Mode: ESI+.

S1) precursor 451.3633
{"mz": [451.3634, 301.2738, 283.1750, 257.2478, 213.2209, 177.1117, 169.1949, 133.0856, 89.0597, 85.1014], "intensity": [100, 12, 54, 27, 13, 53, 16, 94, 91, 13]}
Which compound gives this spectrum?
C24H51O7+; most likely C24H50O7 as [M+H]+. No structure assigned. RT 387 s.
Assigned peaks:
  451.3634 precursor
  301.2738 C18H37O3+ loss of C6H14O4
  283.1750 C12H27O7+ loss of C12H24
  257.2478 C16H33O2+ loss of C8H18O5
  213.2209 C14H29O+
  169.1949 C12H25+
  85.1014 C6H13+
Chance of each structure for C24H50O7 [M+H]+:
  0.46 Hexaethylene glycol monododecyl ether, CCCCCCCCCCCCOCCOCCOCCOCCOCCOCCO
  0.54 not listed

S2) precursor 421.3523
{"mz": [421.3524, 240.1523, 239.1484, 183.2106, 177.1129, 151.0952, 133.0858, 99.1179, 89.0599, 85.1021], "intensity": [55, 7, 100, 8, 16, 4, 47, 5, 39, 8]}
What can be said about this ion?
C23H49O6+; most likely C23H48O6 as [M+H]+. No structure assigned. RT 397 s.
Assigned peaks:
  421.3524 precursor
  239.1484 C10H23O6+ loss of C13H26
  183.2106 C13H27+
  85.1021 C6H13+
Chance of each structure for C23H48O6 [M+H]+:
  0.46 2-[2-[2-[2-(2-tridecoxyethoxy)ethoxy]ethoxy]ethoxy]ethanol, CCCCCCCCCCCCCOCCOCCOCCOCCOCCO
  0.04 CC(C)CC(C)CC(C)CC(C)COCCOCCOCCOCCOCCO
  0.03 CC(C)CC(C)CCCC(C)CCOCCOCCOCCOCCOCCO
  0.47 not listed

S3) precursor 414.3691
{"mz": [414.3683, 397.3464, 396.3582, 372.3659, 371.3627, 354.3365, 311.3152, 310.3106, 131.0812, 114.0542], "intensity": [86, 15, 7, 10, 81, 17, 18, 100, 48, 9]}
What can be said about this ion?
C23H48N3O3+; most likely C23H47N3O3 as [M+H]+. No structure assigned. RT 410 s.
Assigned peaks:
  414.3683 precursor
  396.3582 C23H46N3O2+ loss of H2O
  371.3627 C22H47N2O2+ loss of HNCO
  354.3365 C22H44NO2+ loss of CH4N2O
  310.3106 C20H40NO+ loss of C3H8N2O2
  131.0812 C5H11N2O2+
  114.0542 C5H8NO2+
Chance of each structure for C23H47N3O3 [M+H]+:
  0.48 N-[2-[carbamoyl(2-hydroxyethyl)amino]ethyl]octadecanamide, CCCCCCCCCCCCCCCCCC(=O)NCCN(CCO)C(N)=O
  0.52 not listed

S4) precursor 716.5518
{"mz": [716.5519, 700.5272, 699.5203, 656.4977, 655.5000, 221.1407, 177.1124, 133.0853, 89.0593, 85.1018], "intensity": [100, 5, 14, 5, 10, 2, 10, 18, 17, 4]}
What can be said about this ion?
C36H78NO12+; most likely C36H74O12 as [M+NH4]+. No structure assigned. Class: Organooxygen compounds. RT 422 s.
Assigned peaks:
  716.5519 precursor
  655.5000 C34H71O11+ loss of C2H7NO
  221.1407 C13H19NO2+•
  177.1124 C8H17O4+
  133.0853 C6H13O3+
  89.0593 C4H9O2+
  85.1018 C6H13+
Chance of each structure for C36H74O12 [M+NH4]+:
  0.45 CCCCCCCCCCCCCCOCCOCCOCCOCCOCCOCCOCCOCCOCCOCCOCCO
  0.55 not listed

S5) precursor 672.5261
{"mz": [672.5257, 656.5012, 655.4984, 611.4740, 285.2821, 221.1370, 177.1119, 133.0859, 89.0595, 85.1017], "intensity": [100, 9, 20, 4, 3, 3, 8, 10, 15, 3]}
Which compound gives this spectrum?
C34H74NO11+; most likely C34H70O11 as [M+NH4]+. No structure assigned. RT 423 s.
Assigned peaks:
  672.5257 precursor
  655.4984 C34H71O11+ loss of NH3
  611.4740 C32H67O10+ loss of C2H7NO
  177.1119 C8H17O4+
  133.0859 C6H13O3+
  89.0595 C4H9O2+
  85.1017 C6H13+
Chance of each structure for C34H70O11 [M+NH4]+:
  0.49 CCCCCCCCCCCCCCOCCOCCOCCOCCOCCOCCOCCOCCOCCOCCO
  0.51 not listed

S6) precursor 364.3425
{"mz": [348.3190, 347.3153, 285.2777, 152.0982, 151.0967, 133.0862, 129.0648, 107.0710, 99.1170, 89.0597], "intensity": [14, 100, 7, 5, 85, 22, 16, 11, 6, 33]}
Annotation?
C20H46NO4+; most likely C20H42O4 as [M+NH4]+. No structure assigned. RT 432 s.
Assigned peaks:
  347.3153 C20H43O4+ loss of NH3
  285.2777 C18H37O2+ loss of C2H9NO2
  151.0967 C6H15O4+
  107.0710 C4H11O3+
  99.1170 C7H15+
Chance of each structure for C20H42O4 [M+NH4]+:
  0.47 2-[2-(2-tetradecoxyethoxy)ethoxy]ethanol, CCCCCCCCCCCCCCOCCOCCOCCO
  0.53 not listed

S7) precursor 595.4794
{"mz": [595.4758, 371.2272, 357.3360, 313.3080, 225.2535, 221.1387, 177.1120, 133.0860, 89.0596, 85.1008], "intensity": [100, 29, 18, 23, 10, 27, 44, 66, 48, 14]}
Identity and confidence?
C32H67O9+; most likely C32H66O9 as [M+H]+. No structure assigned. Class: Organooxygen compounds. RT 463 s.
Assigned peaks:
  595.4758 precursor
  371.2272 C16H35O9+
  357.3360 C22H45O3+
  85.1008 C6H13+
Chance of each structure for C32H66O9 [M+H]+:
  0.45 CCCCCCCCCCCCCCCCOCCOCCOCCOCCOCCOCCOCCOCCO
  0.55 not listed

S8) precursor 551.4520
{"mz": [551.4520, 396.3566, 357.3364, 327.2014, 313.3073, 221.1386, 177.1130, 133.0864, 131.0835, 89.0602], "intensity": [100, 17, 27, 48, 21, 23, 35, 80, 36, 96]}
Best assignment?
C30H63O8+; most likely C30H62O8 as [M+H]+. No structure assigned. RT 465 s.
Assigned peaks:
  551.4520 precursor
  357.3364 C22H45O3+ loss of C8H18O5
  327.2014 C14H31O8+
Chance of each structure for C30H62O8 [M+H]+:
  0.30 CCCCCCCCCCCCCCCCOCCOCCOCCOCCOCCOCCOCCO
  0.70 not listed

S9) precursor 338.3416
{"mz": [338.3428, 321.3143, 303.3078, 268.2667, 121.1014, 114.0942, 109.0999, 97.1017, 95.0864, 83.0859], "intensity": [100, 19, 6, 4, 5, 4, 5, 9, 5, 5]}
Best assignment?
C22H44NO+; most likely C22H43NO as [M+H]+. No structure assigned. RT 494 s.
Assigned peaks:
  338.3428 precursor
  321.3143 C22H41O+ loss of NH3
  121.1014 C9H13+
  97.1017 C7H13+
  95.0864 C7H11+
  83.0859 C6H11+

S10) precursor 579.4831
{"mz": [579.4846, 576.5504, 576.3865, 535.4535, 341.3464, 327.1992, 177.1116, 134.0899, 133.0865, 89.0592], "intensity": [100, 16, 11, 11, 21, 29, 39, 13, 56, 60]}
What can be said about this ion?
C32H67O8+; most likely C32H66O8 as [M+H]+. No structure assigned. RT 498 s.
Chance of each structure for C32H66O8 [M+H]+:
  0.40 CCCCCCCCCCCCCCCCCCOCCOCCOCCOCCOCCOCCOCCO
  0.60 not listed

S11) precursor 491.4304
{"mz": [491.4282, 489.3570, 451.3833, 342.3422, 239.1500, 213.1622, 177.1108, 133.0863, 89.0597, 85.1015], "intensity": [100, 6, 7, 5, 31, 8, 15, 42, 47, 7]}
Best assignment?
C28H59O6+; most likely C28H58O6 as [M+H]+. No structure assigned. RT 501 s.
Assigned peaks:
  491.4282 precursor
  85.1015 C6H13+
Chance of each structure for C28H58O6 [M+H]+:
  0.46 2-[2-[2-[2-(2-octadecoxyethoxy)ethoxy]ethoxy]ethoxy]ethanol, CCCCCCCCCCCCCCCCCCOCCOCCOCCOCCOCCO
  0.54 not listed

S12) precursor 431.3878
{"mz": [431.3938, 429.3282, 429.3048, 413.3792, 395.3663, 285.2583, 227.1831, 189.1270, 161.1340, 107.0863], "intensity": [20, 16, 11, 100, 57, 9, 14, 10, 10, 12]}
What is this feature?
Ion formula C29H51O2+; adduct and structure open. RT 533 s.
Assigned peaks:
  413.3792 C29H49O+ loss of H2O
  395.3663 C29H47+ loss of 2 H2O
  285.2583 C21H33+ loss of C8H18O2
  189.1270 C13H17O+
  107.0863 C8H11+
